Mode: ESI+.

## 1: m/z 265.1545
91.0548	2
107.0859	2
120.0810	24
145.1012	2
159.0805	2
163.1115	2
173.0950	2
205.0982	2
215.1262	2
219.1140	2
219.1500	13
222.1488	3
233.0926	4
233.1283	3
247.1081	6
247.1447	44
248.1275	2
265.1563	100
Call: Ion C14H21N2O3+, likely [M+H]+ of C14H20N2O3; structure open. Class: Carboxylic acids and derivatives. Estimated probability 0.94. Retention 3.1 min.
Fragment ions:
91.0548 = C7H7+ (loss of C7H14N2O3)
120.0810 = C8H10N+ (loss of C6H11NO3)
145.1012 = C11H13+ (loss of C3H8N2O3)
159.0805 = C11H11O+ (loss of C3H10N2O2)
163.1115 = C11H15O+ (loss of C3H6N2O2)
205.0982 = C11H13N2O2+ (loss of C3H8O)
219.1500 = C13H19N2O+ (loss of CH2O2)
222.1488 = C13H20NO2+ (loss of HNCO)
233.1283 = C13H17N2O2+ (loss of CH4O)
247.1447 = C14H19N2O2+ (loss of H2O)
248.1275 = C14H18NO3+ (loss of NH3)
265.1563 = C14H21N2O3+ precursor

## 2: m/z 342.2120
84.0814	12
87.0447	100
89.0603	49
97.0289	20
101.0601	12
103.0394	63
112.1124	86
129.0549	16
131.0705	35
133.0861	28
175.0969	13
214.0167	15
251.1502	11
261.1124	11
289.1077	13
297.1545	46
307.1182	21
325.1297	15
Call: Ion formula C14H32NO8+; adduct and structure open. Estimated probability 0.96. Retention 3.0 min.
Fragment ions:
87.0447 = C4H7O2+
89.0603 = C4H9O2+
97.0289 = C5H5O2+
101.0601 = C5H9O2+
103.0394 = C4H7O3+
129.0549 = C6H9O3+
131.0705 = C6H11O3+
175.0969 = C8H15O4+ (loss of C6H17NO4)
297.1545 = C12H25O8+ (loss of C2H7N)

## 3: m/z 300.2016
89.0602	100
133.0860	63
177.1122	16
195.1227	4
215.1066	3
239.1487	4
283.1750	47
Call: Best structure, with high confidence: Hexaethylene glycol, OCCOCCOCCOCCOCCOCCO (C12H26O7, [M+NH4]+). Class: Organooxygen compounds. Estimated probability 0.95. Retention 3.0 min.
Candidates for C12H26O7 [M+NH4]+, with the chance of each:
Hexaethylene glycol, OCCOCCOCCOCCOCCOCCO (0.95)
not listed (0.05)
Fragment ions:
89.0602 = C4H9O2+
283.1750 = C12H27O7+ (loss of NH3)

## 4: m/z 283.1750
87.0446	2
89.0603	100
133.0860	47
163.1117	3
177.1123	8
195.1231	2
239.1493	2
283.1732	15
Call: [M+H]+ of Hexaethylene glycol (C12H26O7); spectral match. OCCOCCOCCOCCOCCOCCO. Belongs to Organooxygen compounds. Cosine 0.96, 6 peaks. May be an in-source fragment of scan 3. Retention 2.9 min.
Fragment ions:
87.0446 = C4H7O2+ (loss of C8H20O5)
89.0603 = C4H9O2+ (loss of C8H18O5)
177.1123 = C8H17O4+ (loss of C4H10O3)
195.1231 = C8H19O5+ (loss of C4H8O2)
239.1493 = C10H23O6+ (loss of C2H4O)
283.1732 = C12H27O7+ precursor

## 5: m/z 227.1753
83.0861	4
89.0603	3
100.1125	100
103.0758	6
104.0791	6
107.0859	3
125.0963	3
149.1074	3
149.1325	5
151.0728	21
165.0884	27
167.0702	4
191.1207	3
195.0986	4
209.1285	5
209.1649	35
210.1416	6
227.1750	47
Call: Ion formula C12H23N2O2+; adduct and structure open. Estimated probability 0.95. Retention 2.9 min.
Fragment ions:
83.0861 = C6H11+ (loss of C6H12N2O2)
100.1125 = C6H14N+ (loss of C6H9NO2)
103.0758 = C5H11O2+ (loss of C7H12N2)
149.1325 = C11H17+ (loss of CH6N2O2)
209.1649 = C12H21N2O+ (loss of H2O)
227.1750 = C12H23N2O2+ precursor

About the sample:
Source given for the study: environmental samples
Acquired on: Q Exactive
Preparation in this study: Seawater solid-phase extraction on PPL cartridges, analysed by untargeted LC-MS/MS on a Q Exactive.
Material: coastal sea water DOM
Extract: PPL solid-phase extraction
Data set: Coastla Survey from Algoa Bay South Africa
